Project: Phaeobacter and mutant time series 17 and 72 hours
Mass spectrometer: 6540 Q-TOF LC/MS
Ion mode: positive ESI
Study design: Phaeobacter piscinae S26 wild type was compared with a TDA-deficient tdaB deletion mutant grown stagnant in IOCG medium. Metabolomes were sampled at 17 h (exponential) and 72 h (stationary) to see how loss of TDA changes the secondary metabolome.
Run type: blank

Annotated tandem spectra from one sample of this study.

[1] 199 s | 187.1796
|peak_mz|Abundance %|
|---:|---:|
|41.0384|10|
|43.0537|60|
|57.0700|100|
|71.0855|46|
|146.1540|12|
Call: Ion C10H23N2O+, likely [M+H]+ of C10H22N2O; structure open.
Peak formulas, by exact mass: 41.0384: C3H5+; 43.0537: C3H7+; 57.0700: C4H9+; 71.0855: C5H11+; 146.1540: C8H20NO+ loss of C2H3N
Candidates for C10H22N2O [M+H]+, with the chance of each: 9% 2-amino-N-octylacetamide, CCCCCCCCNC(=O)CN; 5% 1-methyl-3-octylurea, CCCCCCCCNC(=O)NC; 86% not listed

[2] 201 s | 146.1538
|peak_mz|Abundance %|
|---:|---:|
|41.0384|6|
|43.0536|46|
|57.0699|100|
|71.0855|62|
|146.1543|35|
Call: Composition C8H20NO+; not identified further. Likely class: Organonitrogen compounds.
Peak formulas, by exact mass: 41.0384: C3H5+; 43.0536: C3H7+; 57.0699: C4H9+ loss of C4H11NO; 71.0855: C5H11+ loss of C3H9NO; 146.1543: precursor

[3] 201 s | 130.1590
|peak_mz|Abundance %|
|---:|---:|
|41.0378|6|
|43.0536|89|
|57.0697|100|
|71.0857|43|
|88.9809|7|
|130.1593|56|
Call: Composition C8H20N+; not identified further.
Peak formulas, by exact mass: 41.0378: C3H5+ loss of C5H15N; 43.0536: C3H7+ loss of C5H13N; 57.0697: C4H9+ loss of C4H11N; 71.0857: C5H11+ loss of C3H9N; 130.1593: precursor

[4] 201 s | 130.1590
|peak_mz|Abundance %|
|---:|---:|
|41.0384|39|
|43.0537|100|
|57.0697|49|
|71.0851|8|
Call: Composition C8H20N+; not identified further.
Peak formulas, by exact mass: 41.0384: C3H5+ loss of C5H15N; 43.0537: C3H7+ loss of C5H13N; 57.0697: C4H9+ loss of C4H11N; 71.0851: C5H11+ loss of C3H9N

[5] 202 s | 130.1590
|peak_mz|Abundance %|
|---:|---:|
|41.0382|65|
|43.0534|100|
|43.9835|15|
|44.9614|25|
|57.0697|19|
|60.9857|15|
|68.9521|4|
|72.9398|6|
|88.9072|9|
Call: Composition C8H20N+; not identified further. Likely class: Organonitrogen compounds.
Peak formulas, by exact mass: 41.0382: C3H5+ loss of C5H15N; 43.0534: C3H7+ loss of C5H13N; 57.0697: C4H9+ loss of C4H11N

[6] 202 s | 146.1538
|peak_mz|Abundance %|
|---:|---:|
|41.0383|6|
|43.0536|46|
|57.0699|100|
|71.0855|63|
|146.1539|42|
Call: Composition C8H20NO+; not identified further.
Peak formulas, by exact mass: 41.0383: C3H5+; 43.0536: C3H7+; 57.0699: C4H9+ loss of C4H11NO; 71.0855: C5H11+ loss of C3H9NO; 146.1539: precursor

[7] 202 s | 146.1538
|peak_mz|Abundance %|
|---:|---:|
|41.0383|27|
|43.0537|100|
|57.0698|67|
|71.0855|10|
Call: Composition C8H20NO+; not identified further. Likely class: Organonitrogen compounds.
Peak formulas, by exact mass: 41.0383: C3H5+; 43.0537: C3H7+; 57.0698: C4H9+ loss of C4H11NO; 71.0855: C5H11+ loss of C3H9NO

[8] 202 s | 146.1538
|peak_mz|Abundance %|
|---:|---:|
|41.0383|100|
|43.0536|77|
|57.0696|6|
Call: Composition C8H20NO+; not identified further.
Peak formulas, by exact mass: 41.0383: C3H5+; 43.0536: C3H7+; 57.0696: C4H9+ loss of C4H11NO

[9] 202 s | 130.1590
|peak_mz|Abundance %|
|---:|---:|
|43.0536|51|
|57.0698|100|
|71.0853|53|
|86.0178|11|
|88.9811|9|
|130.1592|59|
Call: Composition C8H20N+; not identified further.
Peak formulas, by exact mass: 43.0536: C3H7+ loss of C5H13N; 57.0698: C4H9+ loss of C4H11N; 71.0853: C5H11+ loss of C3H9N; 130.1592: precursor

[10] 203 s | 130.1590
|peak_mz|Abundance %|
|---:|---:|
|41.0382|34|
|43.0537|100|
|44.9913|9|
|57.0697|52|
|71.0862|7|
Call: Composition C8H20N+; not identified further.
Peak formulas, by exact mass: 41.0382: C3H5+ loss of C5H15N; 43.0537: C3H7+ loss of C5H13N; 57.0697: C4H9+ loss of C4H11N; 71.0862: C5H11+ loss of C3H9N

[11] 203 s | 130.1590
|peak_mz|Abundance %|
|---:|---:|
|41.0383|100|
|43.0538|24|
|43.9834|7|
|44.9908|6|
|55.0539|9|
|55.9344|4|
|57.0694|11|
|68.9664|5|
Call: Composition C8H20N+; not identified further.
Peak formulas, by exact mass: 41.0383: C3H5+ loss of C5H15N; 43.0538: C3H7+ loss of C5H13N; 55.0539: C4H7+ loss of C4H13N; 57.0694: C4H9+ loss of C4H11N

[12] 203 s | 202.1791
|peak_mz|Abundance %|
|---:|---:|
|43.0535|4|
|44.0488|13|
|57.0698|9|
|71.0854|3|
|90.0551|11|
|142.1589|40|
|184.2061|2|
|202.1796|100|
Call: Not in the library, but it fragments like a known compound (CCCCCCCCNC(CC(=O)O)C(=O)O) offset by -43.9898 = -CO2. 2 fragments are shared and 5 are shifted. Likely C11H23NO2, observed as [M+H]+. The scaffold is a hypothesis.
Peak formulas, by exact mass: 44.0488: C2H6N+; 57.0698: C4H9+; 71.0854: C5H11+; 90.0551: C3H8NO2+; 142.1589: C9H20N+ loss of C2H4O2; 202.1796: precursor
